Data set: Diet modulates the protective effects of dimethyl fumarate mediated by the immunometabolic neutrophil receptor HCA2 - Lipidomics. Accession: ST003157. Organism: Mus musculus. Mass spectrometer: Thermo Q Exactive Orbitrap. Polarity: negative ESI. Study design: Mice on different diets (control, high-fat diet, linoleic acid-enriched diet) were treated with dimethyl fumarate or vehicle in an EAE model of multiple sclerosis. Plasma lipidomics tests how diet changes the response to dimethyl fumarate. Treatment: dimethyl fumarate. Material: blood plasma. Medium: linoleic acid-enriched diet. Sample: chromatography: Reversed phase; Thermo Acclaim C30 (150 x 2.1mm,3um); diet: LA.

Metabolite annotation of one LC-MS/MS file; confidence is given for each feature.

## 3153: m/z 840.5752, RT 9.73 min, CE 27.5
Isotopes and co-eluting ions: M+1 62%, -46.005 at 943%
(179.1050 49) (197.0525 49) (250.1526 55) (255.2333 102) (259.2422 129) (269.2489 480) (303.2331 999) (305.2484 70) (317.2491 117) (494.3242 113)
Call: Ion formula C46H83NO10P-; adduct and structure open. Likely class: Glycerophospholipids.
Fragment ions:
  255.2333: C16H31O2-
  259.2422: C19H31-
  269.2489: C17H33O2-
  303.2331: C20H31O2-
  305.2484: C20H33O2-
  317.2491: C21H33O2-
  494.3242: C24H49NO7P-

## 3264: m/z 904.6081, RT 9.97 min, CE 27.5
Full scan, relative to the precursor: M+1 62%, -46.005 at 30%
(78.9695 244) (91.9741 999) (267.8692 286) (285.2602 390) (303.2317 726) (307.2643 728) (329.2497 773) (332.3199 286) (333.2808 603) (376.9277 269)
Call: Ion formula C51H87NO10P-; adduct and structure open. Likely class: Glycerophospholipids.
Fragment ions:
  285.2602: C21H33-
  303.2317: C20H31O2-
  307.2643: C20H35O2-
  329.2497: C22H33O2-
  332.3199: C19H42NO3-
  333.2808: C22H37O2-

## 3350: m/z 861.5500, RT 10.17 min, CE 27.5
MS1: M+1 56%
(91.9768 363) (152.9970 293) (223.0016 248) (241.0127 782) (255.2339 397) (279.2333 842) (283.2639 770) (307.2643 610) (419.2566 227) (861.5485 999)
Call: PI 36:2, C45H83O13P, [M-H]-; phosphatidylinositol by its class-specific fragments.
Fragment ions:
  152.9970: C3H6O5P-
  223.0016: C6H8O7P-
  255.2339: C16H31O2-
  279.2333: C18H31O2-
  283.2639: C18H35O2-
  307.2643: C20H35O2-
  861.5485: C45H82O13P- precursor

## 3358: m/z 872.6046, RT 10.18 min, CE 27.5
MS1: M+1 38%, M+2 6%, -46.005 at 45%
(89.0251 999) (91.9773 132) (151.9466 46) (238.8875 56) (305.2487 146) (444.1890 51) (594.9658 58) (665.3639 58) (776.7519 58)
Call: Ion formula C47H87NO11P-; adduct and structure open. This ion alone may not settle the call.
Fragment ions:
  89.0251: C3H5O3-
  305.2487: C20H33O2-

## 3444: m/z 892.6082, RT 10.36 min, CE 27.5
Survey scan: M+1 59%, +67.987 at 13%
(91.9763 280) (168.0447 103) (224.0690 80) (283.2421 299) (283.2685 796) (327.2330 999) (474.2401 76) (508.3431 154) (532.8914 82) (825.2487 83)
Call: [M+CH3COO]- of PC 40:6, C48H84NO8P.
Fragment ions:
  224.0690: C7H15NO5P-
  283.2421: C21H31-

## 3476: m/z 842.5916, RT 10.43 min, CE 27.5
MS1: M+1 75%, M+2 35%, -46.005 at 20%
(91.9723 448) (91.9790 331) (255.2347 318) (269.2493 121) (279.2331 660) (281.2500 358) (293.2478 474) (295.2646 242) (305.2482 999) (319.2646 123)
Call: Ion formula C46H85NO10P-; adduct and structure open. Likely class: Glycerophospholipids.
Fragment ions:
  255.2347: C16H31O2-
  269.2493: C17H33O2-
  279.2331: C18H31O2-
  281.2500: C18H33O2-
  293.2478: C19H33O2-
  295.2646: C19H35O2-
  305.2482: C20H33O2-
  319.2646: C21H35O2-

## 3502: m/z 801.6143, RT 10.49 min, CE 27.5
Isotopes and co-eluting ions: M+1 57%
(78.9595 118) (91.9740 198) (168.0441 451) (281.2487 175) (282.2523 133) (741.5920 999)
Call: Fragments are those of a sphingomyelin. Mass fits SM 38:2;O2, C43H85N2O6P, as [M+HCOO]-. Sum composition; the individual chains are not resolved.
Fragment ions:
  78.9595: O3P-
  168.0441: C4H11NO4P-
  281.2487: C18H33O2-
  741.5920: C42H82N2O6P- (loss of C2H4O2)

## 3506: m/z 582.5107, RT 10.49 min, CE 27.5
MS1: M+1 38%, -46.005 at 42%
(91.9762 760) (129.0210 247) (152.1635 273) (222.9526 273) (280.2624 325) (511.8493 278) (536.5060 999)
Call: Ion formula C35H68NO5-; adduct and structure open. Likely class: Sphingolipids.
Fragment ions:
  129.0210: C5H5O4-
  536.5060: C34H66NO3- (loss of CH2O2)

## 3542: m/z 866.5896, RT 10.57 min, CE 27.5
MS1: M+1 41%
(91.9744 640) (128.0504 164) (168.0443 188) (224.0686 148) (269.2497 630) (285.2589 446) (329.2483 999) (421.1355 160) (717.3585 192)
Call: Tentative composition C48H85NO10P-.
Fragment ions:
  128.0504: C9H6N-
  168.0443: C4H11NO4P-
  224.0686: C7H15NO5P-
  269.2497: C17H33O2-
  285.2589: C21H33-
  329.2483: C22H33O2-

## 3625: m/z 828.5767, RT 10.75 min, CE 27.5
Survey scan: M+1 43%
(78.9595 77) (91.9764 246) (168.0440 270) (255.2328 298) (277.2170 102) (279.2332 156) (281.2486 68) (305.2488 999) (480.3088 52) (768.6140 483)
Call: Ion C45H83NO10P-, likely [M+HCOO]- of C44H82NO8P; structure open. Likely class: Glycerophospholipids.
Fragment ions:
  78.9595: O3P-
  168.0440: C4H11NO4P-
  255.2328: C16H31O2-
  277.2170: C18H29O2-
  279.2332: C18H31O2-
  281.2486: C18H33O2-
  305.2488: C20H33O2-
  480.3088: C23H47NO7P-

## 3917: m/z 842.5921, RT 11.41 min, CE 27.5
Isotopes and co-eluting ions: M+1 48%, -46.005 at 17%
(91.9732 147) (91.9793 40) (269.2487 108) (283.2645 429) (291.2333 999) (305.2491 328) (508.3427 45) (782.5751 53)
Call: PC 18:0_19:3, C45H84NO8P, [M+HCOO]-; phosphatidylcholine by its class-specific fragments.
Fragment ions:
  269.2487: C17H33O2-
  283.2645: C18H35O2-
  291.2333: C19H31O2-
  305.2491: C20H33O2-
  508.3427: C25H51NO7P-
  782.5751: C44H81NO8P- (loss of C2H4O2)

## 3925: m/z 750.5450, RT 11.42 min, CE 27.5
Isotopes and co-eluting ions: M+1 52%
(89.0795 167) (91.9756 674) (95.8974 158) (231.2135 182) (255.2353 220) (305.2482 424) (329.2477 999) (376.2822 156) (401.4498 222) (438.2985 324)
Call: Ion C43H77NO7P-, likely [M-H]- of C43H78NO7P; structure open. Likely class: Glycerophospholipids.
Fragment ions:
  231.2135: C17H27-
  255.2353: C16H31O2-
  305.2482: C20H33O2-
  329.2477: C22H33O2-
  438.2985: C21H45NO6P-

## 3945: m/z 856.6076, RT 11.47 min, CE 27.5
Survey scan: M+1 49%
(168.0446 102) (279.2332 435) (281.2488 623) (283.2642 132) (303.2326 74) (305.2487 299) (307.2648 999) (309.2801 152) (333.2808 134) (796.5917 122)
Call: [M+HCOO]- of PC 18:1_20:2, C46H86NO8P (rule-based lipid annotation).
Fragment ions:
  279.2332: C18H31O2-
  281.2488: C18H33O2-
  283.2642: C18H35O2-
  303.2326: C20H31O2-
  305.2487: C20H33O2-
  307.2648: C20H35O2-
  309.2801: C20H37O2-
  333.2808: C22H37O2-
  796.5917: C45H83NO8P- (loss of C2H4O2)

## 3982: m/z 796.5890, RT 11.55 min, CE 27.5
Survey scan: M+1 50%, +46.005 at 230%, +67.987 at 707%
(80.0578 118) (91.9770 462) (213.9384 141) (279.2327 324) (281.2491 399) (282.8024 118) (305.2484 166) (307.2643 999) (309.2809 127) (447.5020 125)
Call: Ion C45H83NO8P-, likely [M-H]- of C45H84NO8P; structure open.
Fragment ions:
  279.2327: C18H31O2-
  281.2491: C18H33O2-
  305.2484: C20H33O2-
  307.2643: C20H35O2-
  309.2809: C20H37O2-

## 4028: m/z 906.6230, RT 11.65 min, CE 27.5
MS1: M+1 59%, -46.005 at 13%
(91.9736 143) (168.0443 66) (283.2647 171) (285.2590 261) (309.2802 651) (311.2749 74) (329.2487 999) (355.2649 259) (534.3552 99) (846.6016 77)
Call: Lipid: PC 20:1_22:5 (C50H88NO8P, [M+HCOO]-).
Fragment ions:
  168.0443: C4H11NO4P-
  283.2647: C18H35O2-
  285.2590: C21H33-
  309.2802: C20H37O2-
  311.2749: C23H35-
  329.2487: C22H33O2-
  534.3552: C27H53NO7P-
  846.6016: C49H85NO8P- (loss of C2H4O2)

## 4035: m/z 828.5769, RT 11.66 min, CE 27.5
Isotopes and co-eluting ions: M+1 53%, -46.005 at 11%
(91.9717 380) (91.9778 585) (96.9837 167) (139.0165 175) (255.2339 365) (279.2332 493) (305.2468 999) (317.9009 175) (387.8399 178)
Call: Ion formula C45H83NO10P-; adduct and structure open. Likely class: Glycerophospholipids.
Fragment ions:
  139.0165: C3H8O4P-
  255.2339: C16H31O2-
  279.2332: C18H31O2-
  305.2468: C20H33O2-

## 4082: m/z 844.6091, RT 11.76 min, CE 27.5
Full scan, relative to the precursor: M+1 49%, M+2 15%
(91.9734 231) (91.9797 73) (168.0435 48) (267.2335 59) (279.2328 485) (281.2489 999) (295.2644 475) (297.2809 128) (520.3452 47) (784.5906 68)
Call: phosphatidylcholine; PC 18:1_19:1; C45H86NO8P; [M+HCOO]-. Chain lengths come from the fragments; sn-positions and double-bond positions are open.
Fragment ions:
  168.0435: C4H11NO4P-
  267.2335: C17H31O2-
  279.2328: C18H31O2-
  281.2489: C18H33O2-
  295.2644: C19H35O2-
  297.2809: C19H37O2-
  520.3452: C26H51NO7P-
  784.5906: C44H83NO8P- (loss of C2H4O2)

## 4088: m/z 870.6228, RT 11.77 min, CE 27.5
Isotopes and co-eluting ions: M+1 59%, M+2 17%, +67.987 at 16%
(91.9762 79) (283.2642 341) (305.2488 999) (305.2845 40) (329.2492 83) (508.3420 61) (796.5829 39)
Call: [M+CH3COO]- of PC 18:0_20:3, C46H86NO8P (rule-based lipid annotation).
Fragment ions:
  283.2642: C18H35O2-
  305.2488: C20H33O2-
  329.2492: C22H33O2-
  508.3420: C25H51NO7P-

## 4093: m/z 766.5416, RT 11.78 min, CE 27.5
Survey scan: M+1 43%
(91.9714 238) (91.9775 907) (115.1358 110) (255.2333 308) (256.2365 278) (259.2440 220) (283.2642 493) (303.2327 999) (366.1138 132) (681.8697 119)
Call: [M-H]- of PE 38:4, C43H78NO8P.
Fragment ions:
  255.2333: C16H31O2-
  259.2440: C19H31-
  283.2642: C18H35O2-
  303.2327: C20H31O2-

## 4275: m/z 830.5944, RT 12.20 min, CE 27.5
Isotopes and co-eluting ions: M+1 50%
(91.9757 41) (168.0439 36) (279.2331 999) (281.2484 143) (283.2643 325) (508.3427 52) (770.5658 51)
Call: Level 3: PC 36:2 | C44H84NO8P | [M+HCOO]-.
Fragment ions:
  279.2331: C18H31O2-
  281.2484: C18H33O2-
  283.2643: C18H35O2-
  508.3427: C25H51NO7P-
  770.5658: C43H81NO8P- (loss of C2H4O2)
